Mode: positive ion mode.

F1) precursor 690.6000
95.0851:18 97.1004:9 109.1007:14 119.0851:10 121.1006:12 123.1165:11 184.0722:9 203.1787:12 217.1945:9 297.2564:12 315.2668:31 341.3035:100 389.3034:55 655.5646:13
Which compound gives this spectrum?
diacylglycerol; DG 18:0_22:4; C43H76O5; [M+NH4]+. RT = 64.2 min.
Peaks:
- m/z 95.0851 C7H11+
- m/z 97.1004 C7H13+
- m/z 109.1007 C8H13+
- m/z 119.0851 C9H11+
- m/z 121.1006 C9H13+
- m/z 123.1165 C9H15+
- m/z 203.1787 C15H23+
- m/z 217.1945 C16H25+
- m/z 297.2564 C22H33+
- m/z 315.2668 C22H35O+
- m/z 341.3035 C21H41O3+
- m/z 389.3034 C25H41O3+
- m/z 655.5646 C43H75O4+ (H2O + NH3 lost)

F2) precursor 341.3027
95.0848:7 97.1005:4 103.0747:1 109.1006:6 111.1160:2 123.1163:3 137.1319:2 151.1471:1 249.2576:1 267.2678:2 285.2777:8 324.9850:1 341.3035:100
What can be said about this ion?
Composition C21H41O3+; not identified further. Class: Glycerolipids. RT = 64.3 min.
Peaks:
- m/z 95.0848 C7H11+
- m/z 97.1005 C7H13+
- m/z 103.0747 C5H11O2+
- m/z 109.1006 C8H13+
- m/z 111.1160 C8H15+
- m/z 123.1163 C9H15+
- m/z 137.1319 C10H17+
- m/z 151.1471 C11H19+ (C10H22O3 lost)
- m/z 249.2576 C18H33+ (C3H8O3 lost)
- m/z 267.2678 C18H35O+ (C3H6O2 lost)
- m/z 285.2777 C18H37O2+ (C3H4O lost)
- m/z 341.3035 C21H41O3+ (precursor)

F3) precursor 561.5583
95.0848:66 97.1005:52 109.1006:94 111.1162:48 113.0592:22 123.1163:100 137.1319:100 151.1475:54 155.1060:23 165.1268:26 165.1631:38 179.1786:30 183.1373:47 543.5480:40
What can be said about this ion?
Tentative composition C38H73O2+. RT = 64.3 min.
Peaks:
- m/z 95.0848 C7H11+
- m/z 97.1005 C7H13+
- m/z 109.1006 C8H13+
- m/z 111.1162 C8H15+
- m/z 113.0592 C6H9O2+
- m/z 123.1163 C9H15+
- m/z 137.1319 C10H17+
- m/z 151.1475 C11H19+
- m/z 155.1060 C9H15O2+
- m/z 165.1268 C11H17O+
- m/z 165.1631 C12H21+
- m/z 179.1786 C13H23+
- m/z 183.1373 C11H19O2+
- m/z 543.5480 C38H71O+ (H2O lost)

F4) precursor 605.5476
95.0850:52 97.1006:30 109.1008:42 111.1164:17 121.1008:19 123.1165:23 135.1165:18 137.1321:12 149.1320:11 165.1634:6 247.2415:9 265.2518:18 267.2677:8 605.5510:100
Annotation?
Composition C39H73O4+; not identified further. Class: Glycerolipids. RT = 64.4 min.
Peaks:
- m/z 95.0850 C7H11+
- m/z 97.1006 C7H13+
- m/z 109.1008 C8H13+
- m/z 111.1164 C8H15+
- m/z 121.1008 C9H13+
- m/z 123.1165 C9H15+
- m/z 135.1165 C10H15+
- m/z 137.1321 C10H17+
- m/z 149.1320 C11H17+
- m/z 165.1634 C12H21+
- m/z 247.2415 C18H31+
- m/z 265.2518 C18H33O+
- m/z 267.2677 C18H35O+
- m/z 605.5510 C39H73O4+ (precursor)

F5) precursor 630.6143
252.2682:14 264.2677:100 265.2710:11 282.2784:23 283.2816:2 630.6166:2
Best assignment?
Level 3: Cer 18:1;O2/24:1 | C42H81NO3 | [M+H-H2O]+. RT = 64.6 min.
Peaks:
- m/z 252.2682 C17H34N+
- m/z 264.2677 C18H34N+
- m/z 282.2784 C18H36NO+
- m/z 630.6166 C42H80NO2+ (precursor)

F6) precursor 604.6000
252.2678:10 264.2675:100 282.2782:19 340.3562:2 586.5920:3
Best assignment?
Level 3: Cer 18:1;O2/22:0 | C40H79NO3 | [M+H-H2O]+. RT = 64.7 min.
Peaks:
- m/z 252.2678 C17H34N+
- m/z 264.2675 C18H34N+
- m/z 282.2782 C18H36NO+

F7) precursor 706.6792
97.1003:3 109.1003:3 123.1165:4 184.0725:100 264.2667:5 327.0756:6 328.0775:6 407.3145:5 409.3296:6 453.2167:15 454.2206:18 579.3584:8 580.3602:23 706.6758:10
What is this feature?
Not annotated. RT = 64.7 min

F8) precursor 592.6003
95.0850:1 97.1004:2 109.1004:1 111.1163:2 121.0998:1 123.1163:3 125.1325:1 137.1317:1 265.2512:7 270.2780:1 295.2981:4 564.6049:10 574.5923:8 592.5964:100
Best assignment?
Composition C39H78NO2+; not identified further. RT = 64.8 min.
Peaks:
- m/z 95.0850 C7H11+
- m/z 97.1004 C7H13+
- m/z 109.1004 C8H13+
- m/z 111.1163 C8H15+
- m/z 121.0998 C9H13+
- m/z 123.1163 C9H15+
- m/z 125.1325 C9H17+
- m/z 137.1317 C10H17+
- m/z 265.2512 C18H33O+
- m/z 270.2780 C17H36NO+
- m/z 295.2981 C20H39O+
- m/z 564.6049 C38H78NO+ (CO lost)
- m/z 574.5923 C39H76NO+ (H2O lost)
- m/z 592.5964 C39H78NO2+ (precursor)

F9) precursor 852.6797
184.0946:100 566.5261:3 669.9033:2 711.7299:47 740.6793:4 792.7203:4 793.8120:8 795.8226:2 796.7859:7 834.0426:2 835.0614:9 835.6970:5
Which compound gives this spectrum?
Unassigned. RT = 64.9 min

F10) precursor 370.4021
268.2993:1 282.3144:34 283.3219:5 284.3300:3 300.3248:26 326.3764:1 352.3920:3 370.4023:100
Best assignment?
Composition C24H52NO+; not identified further. Class: Organonitrogen compounds. RT = 64.9 min.
Peaks:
- m/z 282.3144 C19H40N+ (C5H12O lost)
- m/z 284.3300 C19H42N+ (C5H10O lost)
- m/z 300.3248 C19H42NO+ (C5H10 lost)
- m/z 352.3920 C24H50N+ (H2O lost)
- m/z 370.4023 C24H52NO+ (precursor)

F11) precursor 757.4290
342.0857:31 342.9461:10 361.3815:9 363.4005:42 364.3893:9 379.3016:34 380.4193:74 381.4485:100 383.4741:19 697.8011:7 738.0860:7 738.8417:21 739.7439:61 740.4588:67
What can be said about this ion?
Not annotated. RT = 65.1 min

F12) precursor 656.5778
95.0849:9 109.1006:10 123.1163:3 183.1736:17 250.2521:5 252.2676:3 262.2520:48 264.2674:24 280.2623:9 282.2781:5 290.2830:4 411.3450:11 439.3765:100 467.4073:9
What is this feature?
Composition C39H78NO6+; not identified further. Class: Glycerolipids. RT = 65.2 min.
Peaks:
- m/z 95.0849 C7H11+
- m/z 109.1006 C8H13+
- m/z 183.1736 C12H23O+
- m/z 250.2521 C17H32N+
- m/z 262.2520 C18H32N+
- m/z 264.2674 C18H34N+
- m/z 280.2623 C18H34NO+
- m/z 282.2781 C18H36NO+
- m/z 290.2830 C20H36N+
- m/z 411.3450 C25H47O4+
- m/z 439.3765 C27H51O4+
- m/z 467.4073 C29H55O4+ (C10H23NO2 lost)

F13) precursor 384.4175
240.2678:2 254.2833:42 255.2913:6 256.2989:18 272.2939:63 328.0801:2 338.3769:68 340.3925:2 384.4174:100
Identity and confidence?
Composition C25H54NO+; not identified further. Class: Organonitrogen compounds. RT = 65.5 min.
Peaks:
- m/z 254.2833 C17H36N+ (C8H18O lost)
- m/z 256.2989 C17H38N+ (C8H16O lost)
- m/z 272.2939 C17H38NO+ (C8H16 lost)
- m/z 338.3769 C23H48N+ (C2H6O lost)
- m/z 384.4174 C25H54NO+ (precursor)

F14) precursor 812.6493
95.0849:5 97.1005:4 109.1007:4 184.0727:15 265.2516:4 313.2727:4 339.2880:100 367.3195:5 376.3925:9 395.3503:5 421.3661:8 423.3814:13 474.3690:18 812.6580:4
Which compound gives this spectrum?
Likely formula C47H90NO7P ([M+H]+, ion C47H91NO7P+). Class: Glycerophospholipids. RT = 65.7 min.
Peaks:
- m/z 95.0849 C7H11+
- m/z 184.0727 C5H15NO4P+
- m/z 339.2880 C21H39O3+
- m/z 367.3195 C23H43O3+
- m/z 376.3925 C26H50N+
- m/z 395.3503 C25H47O3+
- m/z 421.3661 C27H49O3+
- m/z 423.3814 C27H51O3+
- m/z 474.3690 C26H53NO4P+
- m/z 812.6580 C47H91NO7P+ (precursor)

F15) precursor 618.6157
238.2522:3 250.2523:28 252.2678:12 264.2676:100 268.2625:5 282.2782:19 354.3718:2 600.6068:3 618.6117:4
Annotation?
Fragments are those of a ceramide. Mass fits Cer 18:1;O2/23:0, C41H81NO3, as [M+H-H2O]+. RT = 65.8 min.
Peaks:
- m/z 250.2523 C17H32N+
- m/z 252.2678 C17H34N+
- m/z 264.2676 C18H34N+
- m/z 268.2625 C17H34NO+
- m/z 282.2782 C18H36NO+
- m/z 618.6117 C41H80NO2+ (precursor)

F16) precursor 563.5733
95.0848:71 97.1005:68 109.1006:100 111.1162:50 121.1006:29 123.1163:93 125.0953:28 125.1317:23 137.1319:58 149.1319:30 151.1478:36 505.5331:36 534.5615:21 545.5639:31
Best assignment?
Likely formula C38H74O2 ([M+H]+, ion C38H75O2+). RT = 65.9 min.
Peaks:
- m/z 95.0848 C7H11+
- m/z 97.1005 C7H13+
- m/z 109.1006 C8H13+
- m/z 111.1162 C8H15+
- m/z 121.1006 C9H13+
- m/z 123.1163 C9H15+
- m/z 125.0953 C8H13O+
- m/z 125.1317 C9H17+
- m/z 137.1319 C10H17+
- m/z 149.1319 C11H17+
- m/z 151.1478 C11H19+
- m/z 505.5331 C35H69O+ (C3H6O lost)
- m/z 545.5639 C38H73O+ (H2O lost)

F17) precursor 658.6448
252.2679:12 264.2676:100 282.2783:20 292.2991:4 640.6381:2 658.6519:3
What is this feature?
ceramide; Cer 18:1;O2/26:1; C44H85NO3; [M+H-H2O]+. RT = 66.6 min.
Peaks:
- m/z 252.2679 C17H34N+
- m/z 264.2676 C18H34N+
- m/z 282.2783 C18H36NO+
- m/z 292.2991 C20H38N+
- m/z 658.6519 C44H84NO2+ (precursor)

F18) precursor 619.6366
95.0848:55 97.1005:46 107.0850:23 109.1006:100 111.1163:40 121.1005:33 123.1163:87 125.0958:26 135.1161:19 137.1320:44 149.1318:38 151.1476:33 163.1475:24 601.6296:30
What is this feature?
Likely formula C42H82O2 ([M+H]+, ion C42H83O2+). RT = 67.0 min.
Peaks:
- m/z 95.0848 C7H11+
- m/z 97.1005 C7H13+
- m/z 107.0850 C8H11+
- m/z 109.1006 C8H13+
- m/z 111.1163 C8H15+
- m/z 121.1005 C9H13+
- m/z 123.1163 C9H15+
- m/z 125.0958 C8H13O+
- m/z 135.1161 C10H15+
- m/z 137.1320 C10H17+
- m/z 149.1318 C11H17+
- m/z 151.1476 C11H19+
- m/z 163.1475 C12H19+

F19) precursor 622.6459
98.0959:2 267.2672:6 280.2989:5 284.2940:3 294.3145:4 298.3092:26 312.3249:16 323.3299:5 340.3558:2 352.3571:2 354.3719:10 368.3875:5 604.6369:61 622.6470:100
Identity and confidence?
Likely formula C41H83NO2 ([M+H]+, ion C41H84NO2+). RT = 67.4 min.
Peaks:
- m/z 267.2672 C18H35O+
- m/z 280.2989 C19H38N+
- m/z 284.2940 C18H38NO+
- m/z 294.3145 C20H40N+
- m/z 298.3092 C19H40NO+
- m/z 312.3249 C20H42NO+
- m/z 323.3299 C22H43O+
- m/z 354.3719 C23H48NO+
- m/z 368.3875 C24H50NO+
- m/z 604.6369 C41H82NO+ (H2O lost)
- m/z 622.6470 C41H84NO2+ (precursor)

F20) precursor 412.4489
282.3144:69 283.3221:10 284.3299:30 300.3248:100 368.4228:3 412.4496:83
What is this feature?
Likely formula C27H58NO ([M]+, ion C27H58NO+). Class: Organonitrogen compounds. RT = 67.7 min.
Peaks:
- m/z 282.3144 C19H40N+ (C8H18O lost)
- m/z 284.3299 C19H42N+ (C8H16O lost)
- m/z 300.3248 C19H42NO+ (C8H16 lost)
- m/z 412.4496 C27H58NO+ (precursor)

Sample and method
Organism or sample type: Homo sapiens
Mass spectrometer: LTQ Orbitrap Velos
Sample: treatment: icMERS-CoV infection; method: lipidomics, positive mode, HSS T3 column, LTQ Orbitrap Velos; extract: MPLEx chloroform phase (lipids); material: primary human microvascular endothelial cells; time: 36 h
Study: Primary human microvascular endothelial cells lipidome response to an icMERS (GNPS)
